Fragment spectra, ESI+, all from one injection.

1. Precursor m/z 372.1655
89.060 (29) = C4H9O2+, 100.112 (12), 114.091 (33), 117.055 (100) = C5H9O3+, 133.086 (22) = C6H13O3+, 146.118 (10), 161.081 (10) = C7H13O4+, 209.165 (8), 227.176 (11), 242.175 (28) = C13H24NO3+, 259.202 (19), 291.123 (10) = C16H19O5+, 309.134 (7) = C16H21O6+, 319.118 (12) = C17H19O6+, 337.128 (18) = C17H21O7+, 355.139 (10) = C17H23O8+, 355.196 (9), 355.259 (10)
Interpretation: Composition C17H26NO8+; not identified further. (p = 0.98). It comes off at 245 s.

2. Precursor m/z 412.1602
161.045 (26) = C6H9O5+, 257.119 (19), 285.113 (33) = C17H17O4+, 303.124 (26), 313.108 (34) = C18H17O5+, 313.145 (38), 331.119 (58) = C18H19O6+, 331.156 (36), 341.140 (28), 349.131 (47), 359.113 (59) = C19H19O7+, 359.151 (57), 377.125 (100) = C19H21O8+, 377.162 (56), 394.148 (27), 395.136 (73), 395.176 (36), 412.162 (22) = precursor
Interpretation: C19H26NO9+; most likely C19H22O9 as [M+NH4]+. No structure assigned. (p = 0.91). It comes off at 246 s.

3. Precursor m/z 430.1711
99.044 (26) = C5H7O2+, 285.113 (29) = C17H17O4+, 289.108 (28) = C16H17O5+, 303.124 (37) = C17H19O5+, 313.108 (26) = C18H17O5+, 317.103 (27) = C17H17O6+, 331.119 (57) = C18H19O6+, 331.155 (28), 335.114 (29) = C17H19O7+, 349.130 (75) = C18H21O7+, 359.113 (34) = C19H19O7+, 359.151 (32), 367.140 (43) = C18H23O8+, 377.124 (80) = C19H21O8+, 377.162 (38), 395.135 (100) = C19H23O9+, 395.174 (25), 413.144 (38) = C19H25O10+
Interpretation: C19H28NO10+; most likely C19H24O10 as [M+NH4]+. No structure assigned. (p = 0.98). It comes off at 246 s.

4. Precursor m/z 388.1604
212.118 (49), 219.102 (22) = C13H15O3+, 247.097 (26) = C14H15O4+, 261.113 (33) = C15H17O4+, 275.092 (24) = C15H15O5+, 279.123 (23) = C15H19O5+, 289.107 (45) = C16H17O5+, 289.144 (25), 293.102 (30) = C15H17O6+, 307.118 (71) = C16H19O6+, 317.102 (27) = C17H17O6+, 317.139 (29), 325.128 (47) = C16H21O7+, 335.113 (71) = C17H19O7+, 335.150 (45), 353.123 (100) = C17H21O8+, 353.160 (31), 371.134 (40) = C17H23O9+
Interpretation: C17H26NO9+; most likely C17H22O9 as [M+NH4]+. No structure assigned. Likely class: Prenol lipids. (p = 0.98). It comes off at 246 s.

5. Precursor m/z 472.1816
285.113 (28), 313.108 (32) = C18H17O5+, 327.123 (34) = C19H19O5+, 331.118 (37) = C18H19O6+, 345.134 (43) = C19H21O6+, 355.118 (38) = C20H19O6+, 359.113 (31) = C19H19O7+, 373.128 (68) = C20H21O7+, 373.167 (31), 377.124 (35) = C19H21O8+, 391.139 (77) = C20H23O8+, 401.123 (44) = C21H21O8+, 401.161 (34), 409.153 (46), 419.134 (85) = C21H23O9+, 419.175 (33), 437.145 (100) = C21H25O10+, 455.158 (45)
Interpretation: C21H30NO11+; most likely C21H26O11 as [M+NH4]+. No structure assigned. (p = 0.97). It comes off at 246 s.

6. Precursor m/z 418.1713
147.047 (32), 201.112 (31) = C10H17O4+, 231.102 (30), 259.097 (32) = C15H15O4+, 273.112 (34) = C16H17O4+, 277.108 (34) = C15H17O5+, 291.123 (41) = C16H19O5+, 301.107 (33) = C17H17O5+, 305.102 (42) = C16H17O6+, 319.118 (64) = C17H19O6+, 323.113 (46) = C16H19O7+, 337.128 (76) = C17H21O7+, 347.113 (40) = C18H19O7+, 347.150 (36), 355.139 (40) = C17H23O8+, 365.123 (100) = C18H21O8+, 365.161 (34), 383.134 (100) = C18H23O9+
Interpretation: C18H28NO10+; most likely C18H24O10 as [M+NH4]+. No structure assigned. (p = 0.93). It comes off at 247 s.

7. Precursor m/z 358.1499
148.112 (33), 203.107 (21) = C13H15O2+, 217.087 (23) = C13H13O3+, 231.102 (31) = C14H15O3+, 249.112 (29) = C14H17O4+, 259.097 (32) = C15H15O4+, 259.133 (26), 263.092 (19) = C14H15O5+, 277.107 (58) = C15H17O5+, 277.143 (23), 287.128 (23), 295.118 (51) = C15H19O6+, 305.102 (50) = C16H17O6+, 305.139 (45), 323.113 (100) = C16H19O7+, 323.149 (52), 341.123 (60) = C16H21O8+, 341.160 (22)
Interpretation: Composition C16H24NO8+; not identified further. (p = 1.00). It comes off at 248 s.

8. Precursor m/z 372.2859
87.044 (3), 89.060 (31), 114.091 (14) = C6H12NO+, 117.055 (100) = C5H9O3+, 133.086 (25), 146.118 (4) = C7H16NO2+, 161.081 (10) = C7H13O4+, 177.112 (5), 227.176 (4), 242.175 (12) = C13H24NO3+, 259.202 (9) = C13H27N2O3+, 291.123 (3), 319.118 (4), 337.128 (5), 355.140 (3), 355.196 (10), 355.265 (4), 372.286 (35) = precursor
Interpretation: C19H38N3O4+; most likely C19H37N3O4 as [M+H]+. No structure assigned. (p = 0.97). It comes off at 249 s.
Ranked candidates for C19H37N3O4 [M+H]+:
  COC(=O)CCCCCNC(=O)CCCCCNC(=O)CCCCCN (in silico) 0.16
  other 0.84

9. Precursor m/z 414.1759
227.107 (19) = C15H15O2+, 269.117 (20) = C17H17O3+, 273.113 (26) = C16H17O4+, 287.128 (32) = C17H19O4+, 301.107 (22) = C17H17O5+, 315.123 (50) = C18H19O5+, 319.118 (23) = C17H19O6+, 333.097 (20) = C17H17O7+, 333.134 (63) = C18H21O6+, 343.118 (26) = C19H19O6+, 343.155 (20), 351.107 (19) = C17H19O8+, 351.145 (37) = C18H23O7+, 361.128 (74) = C19H21O7+, 361.166 (28), 379.101 (30), 379.139 (100) = C19H23O8+, 397.151 (47) = C19H25O9+
Interpretation: C19H28NO9+; most likely C19H24O9 as [M+NH4]+. No structure assigned. (p = 0.99). It comes off at 250 s.

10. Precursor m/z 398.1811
100.112 (100), 209.165 (28), 210.149 (21) = C12H20NO2+, 227.176 (22), 271.133 (22) = C17H19O3+, 299.128 (37) = C18H19O4+, 317.102 (28) = C17H17O6+, 317.138 (50) = C18H21O5+, 327.123 (24) = C19H19O5+, 335.113 (27) = C17H19O7+, 335.150 (27) = C18H23O6+, 343.307 (27), 345.133 (62) = C19H21O6+, 363.107 (48), 363.145 (87) = C19H23O7+, 381.118 (35), 381.156 (58) = C19H25O8+, 398.183 (28) = precursor
Interpretation: Composition C19H28NO8+; not identified further. (p = 1.00). It comes off at 250 s.

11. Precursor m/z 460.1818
89.060 (18) = C4H9O2+, 99.044 (100) = C5H7O2+, 117.055 (15) = C5H9O3+, 133.086 (14) = C6H13O3+, 301.108 (11) = C17H17O5+, 315.124 (11) = C18H19O5+, 333.135 (12), 343.119 (11) = C19H19O6+, 347.114 (13) = C18H19O7+, 361.130 (24) = C19H21O7+, 365.125 (13), 379.141 (24) = C19H23O8+, 389.124 (17) = C20H21O8+, 389.163 (11), 407.135 (30) = C20H23O9+, 407.176 (11), 425.146 (31) = C20H25O10+, 428.209 (12)
Interpretation: C20H30NO11+; most likely C20H26O11 as [M+NH4]+. No structure assigned. (p = 0.97). It comes off at 250 s.

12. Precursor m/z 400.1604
259.097 (22) = C15H15O4+, 273.112 (33) = C16H17O4+, 287.128 (20) = C17H19O4+, 291.123 (23) = C16H19O5+, 301.107 (36) = C17H17O5+, 301.144 (34), 305.102 (22) = C16H17O6+, 319.118 (65) = C17H19O6+, 319.154 (30), 329.102 (21) = C18H17O6+, 329.139 (31), 337.129 (48) = C17H21O7+, 347.112 (58) = C18H19O7+, 347.150 (55), 365.123 (100) = C18H21O8+, 365.161 (56), 383.134 (57) = C18H23O9+, 383.172 (23)
Interpretation: C18H26NO9+; most likely C18H22O9 as [M+NH4]+. No structure assigned. (p = 0.99). It comes off at 251 s.

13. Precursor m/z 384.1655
215.107 (19) = C14H15O2+, 229.123 (20) = C15H17O2+, 257.117 (28) = C16H17O3+, 275.128 (24) = C16H19O4+, 285.113 (33) = C17H17O4+, 285.148 (18), 289.108 (17) = C16H17O5+, 303.123 (56) = C17H19O5+, 303.159 (22), 313.144 (19), 321.134 (44) = C17H21O6+, 331.118 (57) = C18H19O6+, 331.155 (34), 349.129 (100) = C18H21O7+, 349.166 (35), 366.156 (19) = C18H24NO7+, 367.140 (81) = C18H23O8+, 384.167 (28) = precursor
Interpretation: Composition C18H26NO8+; not identified further. (p = 1.00). It comes off at 252 s.

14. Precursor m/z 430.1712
271.098 (28) = C16H15O4+, 285.113 (29) = C17H17O4+, 289.108 (31) = C16H17O5+, 303.124 (42) = C17H19O5+, 313.145 (26), 317.103 (32) = C17H17O6+, 331.119 (59) = C18H19O6+, 331.156 (30), 335.114 (33) = C17H19O7+, 349.130 (74) = C18H21O7+, 359.113 (33) = C19H19O7+, 359.151 (36), 367.141 (42), 377.124 (79) = C19H21O8+, 377.162 (47), 395.135 (100) = C19H23O9+, 395.174 (31), 413.144 (41) = C19H25O10+
Interpretation: C19H28NO10+; most likely C19H24O10 as [M+NH4]+. No structure assigned. (p = 0.97). It comes off at 252 s.

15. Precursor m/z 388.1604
219.102 (21) = C13H15O3+, 247.097 (27) = C14H15O4+, 261.112 (31) = C15H17O4+, 275.092 (23) = C15H15O5+, 279.123 (22) = C15H19O5+, 289.107 (44) = C16H17O5+, 289.143 (28), 293.102 (31) = C15H17O6+, 307.118 (68) = C16H19O6+, 307.154 (22), 317.102 (27) = C17H17O6+, 317.139 (29), 325.128 (48) = C16H21O7+, 335.113 (71) = C17H19O7+, 335.149 (44), 353.123 (100) = C17H21O8+, 353.160 (35), 371.134 (40) = C17H23O9+
Interpretation: C17H26NO9+; most likely C17H22O9 as [M+NH4]+. No structure assigned. Likely class: Prenol lipids. (p = 0.97). It comes off at 252 s.

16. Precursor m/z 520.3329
87.044 (10) = C4H7O2+, 89.060 (100) = C4H9O2+ (*CCOCCO), 131.070 (4) = C6H11O3+, 133.086 (72) = C6H13O3+ (*CCOCCOCCO), 175.097 (2) = C8H15O4+, 177.112 (19) = C8H17O4+ (*CCOCCOCCOCCO), 221.139 (3) = C10H21O5+ (*CCOCCOCCOCCOCCO), 503.307 (10) = C22H47O12+
Interpretation: Level 2: undecaethylene glycol | C22H46O12 | [M+NH4]+ | OCCOCCOCCOCCOCCOCCOCCOCCOCCOCCOCCO. (Organooxygen compounds). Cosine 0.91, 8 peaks. It comes off at 252 s.

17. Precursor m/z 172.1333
81.070 (5) = C6H9+, 83.086 (5) = C6H11+, 85.065 (2), 91.054 (3), 93.070 (3), 95.086 (7) = C7H11+, 109.101 (100) = C8H13+, 111.080 (4) = C7H11O+, 119.086 (8) = C9H11+, 137.096 (6) = C9H13O+, 155.107 (17) = C9H15O2+, 172.133 (4) = precursor
Interpretation: C9H18NO2+; most likely C9H14O2 as [M+NH4]+. No structure assigned. (p = 0.83). It comes off at 254 s.

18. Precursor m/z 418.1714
147.047 (30), 189.092 (30) = C12H13O2+, 201.112 (34) = C10H17O4+, 259.097 (29) = C15H15O4+, 273.112 (31) = C16H17O4+, 277.107 (36) = C15H17O5+, 291.123 (37) = C16H19O5+, 305.102 (37) = C16H17O6+, 319.118 (63) = C17H19O6+, 323.113 (42) = C16H19O7+, 337.128 (77) = C17H21O7+, 347.112 (43) = C18H19O7+, 347.150 (37), 351.107 (29) = C17H19O8+, 355.139 (36) = C17H23O8+, 365.123 (100) = C18H21O8+, 365.161 (40), 383.134 (93) = C18H23O9+
Interpretation: C18H28NO10+; most likely C18H24O10 as [M+NH4]+. No structure assigned. (p = 0.93). It comes off at 254 s.

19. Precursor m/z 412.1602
155.071 (22) = C8H11O3+, 257.117 (21) = C16H17O3+, 285.113 (24) = C17H17O4+, 287.128 (21) = C17H19O4+, 303.123 (24) = C17H19O5+, 313.107 (31) = C18H17O5+, 313.144 (39), 331.118 (60) = C18H19O6+, 331.155 (44), 341.139 (32), 349.129 (50) = C18H21O7+, 359.112 (47) = C19H19O7+, 359.150 (65), 377.124 (100) = C19H21O8+, 377.161 (69), 395.135 (81) = C19H23O9+, 395.174 (40), 412.161 (25) = precursor
Interpretation: C19H26NO9+; most likely C19H22O9 as [M+NH4]+. No structure assigned. (p = 0.91). It comes off at 255 s.

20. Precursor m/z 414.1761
227.107 (20) = C15H15O2+, 269.118 (24) = C17H17O3+, 273.112 (27) = C16H17O4+, 287.128 (36) = C17H19O4+, 301.107 (23) = C17H17O5+, 305.139 (20) = C17H21O5+, 315.123 (46) = C18H19O5+, 315.159 (22), 319.118 (26) = C17H19O6+, 333.134 (64) = C18H21O6+, 343.118 (31) = C19H19O6+, 343.155 (23), 351.145 (41) = C18H23O7+, 361.128 (73) = C19H21O7+, 361.166 (31), 379.101 (29), 379.139 (100) = C19H23O8+, 397.150 (51) = C19H25O9+
Interpretation: C19H28NO9+; most likely C19H24O9 as [M+NH4]+. No structure assigned. (p = 0.99). It comes off at 256 s.

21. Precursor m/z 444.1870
97.028 (68) = C5H5O2+, 111.044 (40) = C6H7O2+, 141.055 (36) = C7H9O3+, 173.081 (78) = C8H13O4+, 299.128 (33) = C18H19O4+, 317.139 (35) = C18H21O5+, 327.123 (34) = C19H19O5+, 331.118 (34) = C18H19O6+, 345.134 (66) = C19H21O6+, 349.129 (35) = C18H21O7+, 363.107 (37) = C18H19O8+, 363.145 (68) = C19H23O7+, 373.128 (49) = C20H21O7+, 381.156 (33) = C19H25O8+, 391.139 (94) = C20H23O8+, 409.111 (32), 409.150 (100) = C20H25O9+, 427.168 (32)
Interpretation: C20H30NO10+; most likely C20H26O10 as [M+NH4]+. No structure assigned. (p = 0.98). It comes off at 256 s.

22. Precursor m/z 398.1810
100.112 (38), 257.118 (22) = C16H17O3+, 271.133 (24) = C17H19O3+, 299.128 (39) = C18H19O4+, 303.123 (19) = C17H19O5+, 317.102 (24) = C17H17O6+, 317.138 (51) = C18H21O5+, 327.122 (25) = C19H19O5+, 335.112 (29) = C17H19O7+, 335.149 (33) = C18H23O6+, 345.133 (60) = C19H21O6+, 345.171 (20), 363.106 (41), 363.144 (100) = C19H23O7+, 380.129 (19), 381.117 (32), 381.155 (65) = C19H25O8+, 398.184 (26) = precursor
Interpretation: Composition C19H28NO8+; not identified further. (p = 1.00). It comes off at 256 s.

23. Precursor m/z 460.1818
99.044 (55) = C5H7O2+, 259.097 (36), 301.107 (41) = C17H17O5+, 315.123 (45) = C18H19O5+, 319.118 (45) = C17H19O6+, 333.134 (54) = C18H21O6+, 343.118 (40) = C19H19O6+, 347.113 (53) = C18H19O7+, 361.128 (76) = C19H21O7+, 365.124 (45) = C18H21O8+, 375.107 (34) = C19H19O8+, 379.139 (100) = C19H23O8+, 389.123 (54) = C20H21O8+, 389.161 (42), 397.153 (42), 407.134 (96) = C20H23O9+, 407.173 (42), 425.143 (94) = C20H25O10+
Interpretation: C20H30NO11+; most likely C20H26O11 as [M+NH4]+. No structure assigned. (p = 0.96). It comes off at 256 s.

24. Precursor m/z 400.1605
257.117 (19) = C16H17O3+, 259.097 (22) = C15H15O4+, 273.113 (31) = C16H17O4+, 291.123 (25) = C16H19O5+, 301.107 (39) = C17H17O5+, 301.144 (38), 305.102 (22) = C16H17O6+, 319.118 (64) = C17H19O6+, 319.154 (34), 323.113 (19) = C16H19O7+, 329.139 (32), 337.129 (50) = C17H21O7+, 347.112 (54) = C18H19O7+, 347.150 (62), 365.123 (100) = C18H21O8+, 365.161 (52), 383.134 (51) = C18H23O9+, 383.172 (23)
Interpretation: C18H26NO9+; most likely C18H22O9 as [M+NH4]+. No structure assigned. (p = 0.99). It comes off at 257 s.

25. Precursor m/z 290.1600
101.060 (16) = C5H9O2+, 109.065 (16) = C7H9O+, 111.044 (12) = C6H7O2+, 121.101 (9) = C9H13+, 123.080 (9) = C8H11O+, 127.075 (25) = C7H11O2+, 139.112 (13) = C9H15O+, 157.123 (5) = C9H17O2+, 167.107 (15) = C10H15O2+, 169.086 (100) = C9H13O3+, 185.117 (9) = C10H17O3+, 191.107 (5) = C12H15O2+, 195.102 (4) = C11H15O3+, 209.117 (7) = C12H17O3+, 227.128 (26) = C12H19O4+, 237.112 (11) = C13H17O4+, 255.123 (15) = C13H19O5+, 273.134 (16) = C13H21O6+
Interpretation: Composition C13H24NO6+; not identified further. (p = 0.99). It comes off at 257 s.

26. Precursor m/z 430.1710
243.102 (25), 271.097 (25) = C16H15O4+, 285.112 (26) = C17H17O4+, 289.107 (29) = C16H17O5+, 303.123 (40) = C17H19O5+, 317.102 (28) = C17H17O6+, 321.134 (25) = C17H21O6+, 331.118 (52) = C18H19O6+, 331.155 (29), 335.113 (33) = C17H19O7+, 349.128 (70) = C18H21O7+, 359.112 (34) = C19H19O7+, 359.150 (32), 367.139 (40) = C18H23O8+, 377.123 (75) = C19H21O8+, 377.161 (41), 395.134 (100) = C19H23O9+, 413.142 (32)
Interpretation: C19H28NO10+; most likely C19H24O10 as [M+NH4]+. No structure assigned. (p = 0.97). It comes off at 258 s.

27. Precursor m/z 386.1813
87.044 (62) = C4H7O2+, 89.060 (35) = C4H9O2+, 103.039 (40) = C4H7O3+, 117.055 (92) = C5H9O3+, 127.075 (75) = C7H11O2+, 133.086 (25) = C6H13O3+, 287.128 (47) = C17H19O4+, 305.102 (33) = C16H17O6+, 305.139 (54) = C17H21O5+, 315.123 (30) = C18H19O5+, 323.113 (38) = C16H19O7+, 323.149 (25) = C17H23O6+, 333.097 (26), 333.134 (72) = C18H21O6+, 351.107 (51), 351.145 (100) = C18H23O7+, 369.117 (30), 369.155 (43) = C18H25O8+
Interpretation: C18H28NO8+; most likely C18H24O8 as [M+NH4]+. No structure assigned. (p = 0.98). It comes off at 258 s.

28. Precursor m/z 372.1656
89.060 (100) = C4H9O2+, 133.086 (67) = C6H13O3+, 231.102 (22) = C14H15O3+, 245.117 (26) = C15H17O3+, 259.097 (19) = C15H15O4+, 263.128 (18) = C15H19O4+, 273.113 (34) = C16H17O4+, 273.149 (19), 277.108 (25) = C15H17O5+, 291.123 (55) = C16H19O5+, 301.108 (20) = C17H17O5+, 301.144 (18), 309.134 (37) = C16H21O6+, 319.118 (59) = C17H19O6+, 319.155 (34), 337.129 (93) = C17H21O7+, 337.165 (28), 355.140 (54) = C17H23O8+
Interpretation: C17H26NO8+; most likely C17H22O8 as [M+NH4]+. No structure assigned. (p = 1.00). It comes off at 259 s.

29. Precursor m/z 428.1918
101.060 (54) = C5H9O2+, 283.133 (32) = C18H19O3+, 287.128 (30) = C17H19O4+, 301.107 (35) = C17H17O5+, 301.144 (39) = C18H21O4+, 315.123 (33) = C18H19O5+, 329.102 (29) = C18H17O6+, 329.139 (66) = C19H21O5+, 347.112 (53) = C18H19O7+, 347.150 (66) = C19H23O6+, 357.134 (42) = C20H21O6+, 365.123 (44) = C18H21O8+, 375.106 (44), 375.145 (90) = C20H23O7+, 393.117 (85), 393.156 (100) = C20H25O8+, 411.128 (43), 411.167 (43) = C20H27O9+
Interpretation: C20H30NO9+; most likely C20H26O9 as [M+NH4]+. No structure assigned. (p = 0.96). It comes off at 259 s.

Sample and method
Source given for the study: environmental samples
Instrument: Q Exactive
Study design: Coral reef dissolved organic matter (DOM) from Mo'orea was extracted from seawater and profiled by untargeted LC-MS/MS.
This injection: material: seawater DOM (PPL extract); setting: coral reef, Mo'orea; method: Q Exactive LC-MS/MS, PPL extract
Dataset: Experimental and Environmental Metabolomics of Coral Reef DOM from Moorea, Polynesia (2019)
